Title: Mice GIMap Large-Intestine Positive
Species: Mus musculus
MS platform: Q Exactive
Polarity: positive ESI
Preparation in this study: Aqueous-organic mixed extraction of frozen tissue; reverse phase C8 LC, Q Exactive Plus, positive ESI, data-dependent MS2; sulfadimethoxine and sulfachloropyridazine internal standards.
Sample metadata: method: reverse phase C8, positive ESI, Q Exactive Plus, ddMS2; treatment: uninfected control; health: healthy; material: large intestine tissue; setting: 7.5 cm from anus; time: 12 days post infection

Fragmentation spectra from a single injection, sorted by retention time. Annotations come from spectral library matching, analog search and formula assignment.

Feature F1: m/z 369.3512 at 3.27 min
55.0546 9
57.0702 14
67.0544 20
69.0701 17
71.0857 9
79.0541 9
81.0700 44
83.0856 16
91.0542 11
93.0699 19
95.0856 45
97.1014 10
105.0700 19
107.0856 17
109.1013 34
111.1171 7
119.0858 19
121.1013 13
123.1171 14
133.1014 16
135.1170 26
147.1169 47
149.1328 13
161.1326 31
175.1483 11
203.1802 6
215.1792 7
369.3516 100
Composition C27H45+; not identified further. Likely class: Steroids and steroid derivatives. (p = 1.00).
Peak assignments: 369.3516 C27H45+ (precursor); 215.1792 C16H23+; 203.1802 C15H23+; 175.1483 C13H19+; 161.1326 C12H17+; 149.1328 C11H17+; 147.1169 C11H15+; 135.1170 C10H15+; 133.1014 C10H13+; 123.1171 C9H15+; 121.1013 C9H13+; 119.0858 C9H11+; 111.1171 C8H15+; 109.1013 C8H13+; 107.0856 C8H11+; 105.0700 C8H9+; 97.1014 C7H13+; 95.0856 C7H11+; 93.0699 C7H9+; 91.0542 C7H7+; 83.0856 C6H11+; 81.0700 C6H9+; 79.0541 C6H7+; 71.0857 C5H11+; 69.0701 C5H9+; 67.0544 C5H7+; 57.0702 C4H9+; 55.0546 C4H7+

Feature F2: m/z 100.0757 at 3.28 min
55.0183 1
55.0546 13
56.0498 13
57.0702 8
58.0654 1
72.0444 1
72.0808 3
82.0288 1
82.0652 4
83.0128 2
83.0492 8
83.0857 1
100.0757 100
Composition C5H10NO+; not identified further. (p = 1.00).
Peak assignments: 100.0757 C5H10NO+ (precursor); 83.0492 C5H7O+; 82.0652 C5H8N+; 72.0808 C4H10N+; 72.0444 C3H6NO+; 58.0654 C3H8N+; 57.0702 C4H9+; 56.0498 C3H6N+; 55.0546 C4H7+; 55.0183 C3H3O+

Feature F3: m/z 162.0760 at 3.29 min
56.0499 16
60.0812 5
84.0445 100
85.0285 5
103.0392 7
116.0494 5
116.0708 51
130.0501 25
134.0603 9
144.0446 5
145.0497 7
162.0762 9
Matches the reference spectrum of Glutamic acid gamma methyl ester. Formula C6H11NO4, ion [M+H]+, structure OC(=O)C(N)CCC(=O)OC.
Peak assignments: 162.0762 C6H12NO4+ (precursor); 145.0497 C6H9O4+; 130.0501 C5H8NO3+; 116.0708 C5H10NO2+; 103.0392 C4H7O3+; 85.0285 C4H5O2+; 84.0445 C4H6NO+; 56.0499 C3H6N+
